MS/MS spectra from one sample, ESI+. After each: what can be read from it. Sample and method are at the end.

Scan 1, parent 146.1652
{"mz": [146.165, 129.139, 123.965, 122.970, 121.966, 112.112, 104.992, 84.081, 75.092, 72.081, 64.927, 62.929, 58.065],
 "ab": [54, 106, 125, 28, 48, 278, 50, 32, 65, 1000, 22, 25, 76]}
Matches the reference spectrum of spermidine. Formula C7H19N3, ion [M+H]+, structure NCCCCNCCCN. Compound class: Organonitrogen compounds. Elutes at 1.9 min. CE 40.
Peak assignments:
m/z 58.065 C3H8N+ loss of C4H12N2
m/z 72.081 C4H10N+ (*CCCCN)
m/z 75.092 C3H11N2+ loss of C4H9N
m/z 129.139 C7H17N2+ loss of NH3
m/z 146.165 precursor

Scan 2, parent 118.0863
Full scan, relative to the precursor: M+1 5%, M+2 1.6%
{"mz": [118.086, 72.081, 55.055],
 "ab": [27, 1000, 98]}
Composition C5H12NO2+; not identified further. Class: Carboxylic acids and derivatives. Elutes at 2.1 min. CE 40.
Peak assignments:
m/z 55.055 C4H7+ loss of CH5NO2
m/z 72.081 C4H10N+ loss of CH2O2
m/z 118.086 precursor

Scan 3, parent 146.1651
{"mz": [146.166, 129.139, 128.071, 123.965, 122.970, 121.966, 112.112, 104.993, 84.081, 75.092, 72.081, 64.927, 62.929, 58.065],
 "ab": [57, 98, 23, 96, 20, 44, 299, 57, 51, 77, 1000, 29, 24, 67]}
Putatively spermidine (C7H19N3, [M+H]+): NCCCCNCCCN. Elutes at 2.1 min. CE 40.
Peak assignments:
m/z 58.065 C3H8N+ loss of C4H12N2
m/z 72.081 C4H10N+ (*CCCCN)
m/z 75.092 C3H11N2+ loss of C4H9N
m/z 129.139 C7H17N2+ loss of NH3
m/z 146.166 precursor

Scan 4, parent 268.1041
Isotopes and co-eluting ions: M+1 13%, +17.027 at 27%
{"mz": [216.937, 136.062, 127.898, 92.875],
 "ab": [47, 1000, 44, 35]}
Composition C10H14N5O4+; not identified further. Elutes at 2.2 min. CE 40.
Peak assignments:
m/z 136.062 C5H6N5+
Possible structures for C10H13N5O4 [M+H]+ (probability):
Adenosine, Nc1ncnc2c1ncn2C1OC(CO)C(O)C1O 0.27
2-(hydroxymethyl)-5-(2-imino-1H-purin-9-yl)oxolane-3,4-diol, N=c1nc2c(c[nH]1)ncn2C1OC(CO)C(O)C1O 0.05
other 0.68

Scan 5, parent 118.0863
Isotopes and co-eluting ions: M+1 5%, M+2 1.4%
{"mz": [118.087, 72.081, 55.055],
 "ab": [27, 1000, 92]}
Composition C5H12NO2+; not identified further. Class: Carboxylic acids and derivatives. Elutes at 2.3 min. CE 40.
Peak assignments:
m/z 55.055 C4H7+ loss of CH5NO2
m/z 72.081 C4H10N+ loss of CH2O2
m/z 118.087 precursor

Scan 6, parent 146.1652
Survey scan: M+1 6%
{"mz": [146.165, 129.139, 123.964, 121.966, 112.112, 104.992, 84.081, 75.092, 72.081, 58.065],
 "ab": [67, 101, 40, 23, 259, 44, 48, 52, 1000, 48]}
[M+H]+ of spermidine (C7H19N3); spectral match. NCCCCNCCCN. (Organic nitrogen compounds / Organonitrogen compounds). Elutes at 2.3 min. CE 40.
Peak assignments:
m/z 58.065 C3H8N+ loss of C4H12N2
m/z 72.081 C4H10N+ (*CCCCN)
m/z 75.092 C3H11N2+ loss of C4H9N
m/z 129.139 C7H17N2+ loss of NH3
m/z 146.165 precursor

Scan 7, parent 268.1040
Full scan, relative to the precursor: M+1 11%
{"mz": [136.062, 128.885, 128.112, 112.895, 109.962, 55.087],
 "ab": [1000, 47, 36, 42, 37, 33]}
Composition C10H14N5O4+; not identified further. Elutes at 2.4 min. CE 40.
Peak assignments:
m/z 136.062 C5H6N5+
Possible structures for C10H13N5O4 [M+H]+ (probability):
Adenosine, Nc1ncnc2c1ncn2C1OC(CO)C(O)C1O 0.20
2-(hydroxymethyl)-5-(2-imino-1H-purin-9-yl)oxolane-3,4-diol, N=c1nc2c(c[nH]1)ncn2C1OC(CO)C(O)C1O 0.06
2-(6-aminopurin-9-yl)oxane-3,4,5-triol, Nc1ncnc2c1ncn2C1OCC(O)C(O)C1O 0.03
other 0.71

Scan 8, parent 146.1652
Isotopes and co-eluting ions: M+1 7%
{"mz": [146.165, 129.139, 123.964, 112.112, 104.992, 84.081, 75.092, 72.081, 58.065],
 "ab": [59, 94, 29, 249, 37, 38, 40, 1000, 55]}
Putatively spermidine (C7H19N3, [M+H]+): NCCCCNCCCN. Elutes at 2.5 min. CE 40.
Peak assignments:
m/z 58.065 C3H8N+ loss of C4H12N2
m/z 72.081 C4H10N+ (*CCCCN)
m/z 75.092 C3H11N2+ loss of C4H9N
m/z 129.139 C7H17N2+ loss of NH3
m/z 146.165 precursor

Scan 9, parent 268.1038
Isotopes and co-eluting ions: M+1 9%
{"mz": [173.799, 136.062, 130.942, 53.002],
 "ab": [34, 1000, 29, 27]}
Composition C10H14N5O4+; not identified further. Elutes at 2.6 min. CE 40.
Peak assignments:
m/z 136.062 C5H6N5+
Possible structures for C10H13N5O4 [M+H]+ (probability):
Adenosine, Nc1ncnc2c1ncn2C1OC(CO)C(O)C1O 0.27
2-(hydroxymethyl)-5-(2-imino-1H-purin-9-yl)oxolane-3,4-diol, N=c1nc2c(c[nH]1)ncn2C1OC(CO)C(O)C1O 0.05
other 0.68

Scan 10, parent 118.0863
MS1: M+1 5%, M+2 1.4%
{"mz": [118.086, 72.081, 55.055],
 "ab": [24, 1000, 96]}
Composition C5H12NO2+; not identified further. Class: Carboxylic acids and derivatives. Elutes at 2.7 min. CE 40.
Peak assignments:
m/z 55.055 C4H7+ loss of CH5NO2
m/z 72.081 C4H10N+ loss of CH2O2
m/z 118.086 precursor

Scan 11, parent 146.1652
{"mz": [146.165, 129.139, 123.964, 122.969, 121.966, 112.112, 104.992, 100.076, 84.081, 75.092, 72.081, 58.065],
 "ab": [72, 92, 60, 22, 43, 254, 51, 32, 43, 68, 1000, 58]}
[M+H]+, C7H19N3, NCCCCNCCCN, spermidine [level 2]. Class: Organonitrogen compounds. Elutes at 2.7 min. CE 40.
Peak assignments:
m/z 58.065 C3H8N+ loss of C4H12N2
m/z 72.081 C4H10N+ (*CCCCN)
m/z 75.092 C3H11N2+ loss of C4H9N
m/z 129.139 C7H17N2+ loss of NH3
m/z 146.165 precursor

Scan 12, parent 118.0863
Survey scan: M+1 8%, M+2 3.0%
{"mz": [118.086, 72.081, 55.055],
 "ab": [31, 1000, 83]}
Composition C5H12NO2+; not identified further. Class: Carboxylic acids and derivatives. Elutes at 2.9 min. CE 40.
Peak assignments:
m/z 55.055 C4H7+ loss of CH5NO2
m/z 72.081 C4H10N+ loss of CH2O2
m/z 118.086 precursor

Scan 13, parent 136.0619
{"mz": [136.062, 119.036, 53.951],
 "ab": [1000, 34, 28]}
Composition C5H6N5+; not identified further. Possibly formed in the source. Elutes at 2.9 min. CE 40.
Peak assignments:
m/z 119.036 C5H3N4+ loss of NH3
m/z 136.062 precursor

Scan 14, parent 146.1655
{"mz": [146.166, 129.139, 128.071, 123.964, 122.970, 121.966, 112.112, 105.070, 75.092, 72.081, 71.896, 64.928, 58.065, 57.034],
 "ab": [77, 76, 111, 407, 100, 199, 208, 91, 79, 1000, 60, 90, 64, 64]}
[M+H]+ of C7H19N3: spermidine, NCCCCNCCCN, or an isomer much like it. Class: Organonitrogen compounds. Elutes at 3.0 min. CE 40.
Peak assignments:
m/z 58.065 C3H8N+ loss of C4H12N2
m/z 72.081 C4H10N+ loss of C3H10N2
m/z 75.092 C3H11N2+ loss of C4H9N
m/z 129.139 C7H17N2+ loss of NH3
m/z 146.166 precursor
Possible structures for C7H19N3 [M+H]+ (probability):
spermidine, NCCCCNCCCN 0.49
other 0.51

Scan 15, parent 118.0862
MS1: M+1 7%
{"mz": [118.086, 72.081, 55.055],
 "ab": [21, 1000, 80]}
Composition C5H12NO2+; not identified further. Class: Carboxylic acids and derivatives. Elutes at 3.1 min. CE 40.
Peak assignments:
m/z 55.055 C4H7+ loss of CH5NO2
m/z 72.081 C4H10N+ loss of CH2O2
m/z 118.086 precursor

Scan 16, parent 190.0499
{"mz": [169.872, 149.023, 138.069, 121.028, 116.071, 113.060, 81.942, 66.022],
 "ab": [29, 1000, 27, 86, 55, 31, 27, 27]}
Composition C10H8NO3+; not identified further. Elutes at 3.1 min. CE 40.
Peak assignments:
m/z 121.028 C7H5O2+ loss of C3H3NO
m/z 149.023 C8H5O3+ loss of C2H3N

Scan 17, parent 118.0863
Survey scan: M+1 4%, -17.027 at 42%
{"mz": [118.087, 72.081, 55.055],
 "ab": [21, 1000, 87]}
Composition C5H12NO2+; not identified further. Class: Carboxylic acids and derivatives. Elutes at 3.3 min. CE 40.
Peak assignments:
m/z 55.055 C4H7+ loss of CH5NO2
m/z 72.081 C4H10N+ loss of CH2O2
m/z 118.087 precursor

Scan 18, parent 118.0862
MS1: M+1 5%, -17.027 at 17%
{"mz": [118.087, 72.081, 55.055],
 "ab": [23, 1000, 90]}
Composition C5H12NO2+; not identified further. Class: Carboxylic acids and derivatives. Elutes at 3.5 min. CE 40.
Peak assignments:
m/z 55.055 C4H7+ loss of CH5NO2
m/z 72.081 C4H10N+ loss of CH2O2
m/z 118.087 precursor

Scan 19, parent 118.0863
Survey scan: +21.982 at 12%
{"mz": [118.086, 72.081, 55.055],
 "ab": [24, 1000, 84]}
Composition C5H12NO2+; not identified further. Class: Carboxylic acids and derivatives. Elutes at 3.7 min. CE 40.
Peak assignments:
m/z 55.055 C4H7+ loss of CH5NO2
m/z 72.081 C4H10N+ loss of CH2O2
m/z 118.086 precursor

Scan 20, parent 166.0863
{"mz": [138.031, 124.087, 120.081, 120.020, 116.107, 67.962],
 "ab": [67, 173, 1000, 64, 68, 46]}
Likely formula C9H11NO2 ([M+H]+, ion C9H12NO2+). Elutes at 3.7 min. CE 40.
Peak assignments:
m/z 120.081 C8H10N+ loss of CH2O2
Possible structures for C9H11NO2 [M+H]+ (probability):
Phenylalanine, NC(Cc1ccccc1)C(=O)O 0.30
other 0.70

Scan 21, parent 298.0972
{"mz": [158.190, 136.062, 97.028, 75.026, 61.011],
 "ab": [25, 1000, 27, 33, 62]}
C11H15N5O3S, seen as [M+H]+; assigned to 5'-methylthioadenosine, CSCC1OC(n2cnc3c(N)ncnc32)C(O)C1O. Elutes at 3.8 min. CE 40.
Peak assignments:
m/z 61.011 C2H5S+
m/z 136.062 C5H6N5+ protonated adenine
Possible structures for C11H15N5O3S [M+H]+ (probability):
5'-methylthioadenosine, CSCC1OC(n2cnc3c(N)ncnc32)C(O)C1O 0.95
other 0.05

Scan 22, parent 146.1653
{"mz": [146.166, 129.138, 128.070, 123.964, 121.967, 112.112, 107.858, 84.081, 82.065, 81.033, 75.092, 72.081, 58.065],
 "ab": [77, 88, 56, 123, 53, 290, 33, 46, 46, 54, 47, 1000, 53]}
spermidine, C7H19N3, [M+H]+, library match (level 2). SMILES NCCCCNCCCN. Elutes at 3.9 min. CE 40.
Peak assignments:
m/z 58.065 C3H8N+ loss of C4H12N2
m/z 72.081 C4H10N+ (*CCCCN)
m/z 75.092 C3H11N2+ loss of C4H9N
m/z 129.138 C7H17N2+ loss of NH3
m/z 146.166 precursor

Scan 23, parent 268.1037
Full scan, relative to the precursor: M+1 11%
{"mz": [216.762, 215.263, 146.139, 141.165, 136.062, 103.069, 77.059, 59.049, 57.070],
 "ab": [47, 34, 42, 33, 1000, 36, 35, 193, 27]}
Composition C10H14N5O4+; not identified further. Elutes at 3.9 min. CE 40.
Peak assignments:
m/z 59.049 C3H7O+
m/z 136.062 C5H6N5+
Possible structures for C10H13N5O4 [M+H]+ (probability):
Adenosine, Nc1ncnc2c1ncn2C1OC(CO)C(O)C1O 0.30
2-(hydroxymethyl)-5-(2-imino-1H-purin-9-yl)oxolane-3,4-diol, N=c1nc2c(c[nH]1)ncn2C1OC(CO)C(O)C1O 0.05
other 0.65

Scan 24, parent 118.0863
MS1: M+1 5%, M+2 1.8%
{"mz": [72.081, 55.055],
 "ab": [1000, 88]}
Composition C5H12NO2+; not identified further. Class: Carboxylic acids and derivatives. Elutes at 3.9 min. CE 40.
Peak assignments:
m/z 55.055 C4H7+ loss of CH5NO2
m/z 72.081 C4H10N+ loss of CH2O2

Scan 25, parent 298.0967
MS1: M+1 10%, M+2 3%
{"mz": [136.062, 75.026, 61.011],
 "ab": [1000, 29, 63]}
Putatively 5'-methylthioadenosine (C11H15N5O3S, [M+H]+): CSCC1OC(n2cnc3c(N)ncnc32)C(O)C1O. Elutes at 4.0 min. CE 40.
Peak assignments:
m/z 61.011 C2H5S+
m/z 75.026 C3H7S+
m/z 136.062 C5H6N5+ protonated adenine

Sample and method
Organism: Mus musculus
Acquired on: Thermo Q Exactive Plus Orbitrap
This injection: time: 16 hours; treatment: IL-4; dose: 20 ng/mL; genotype: wild type; material: bone marrow-derived macrophages; chromatography: HILIC; XBridge Amide (100 x 4.6mm, 3.5um)
Project: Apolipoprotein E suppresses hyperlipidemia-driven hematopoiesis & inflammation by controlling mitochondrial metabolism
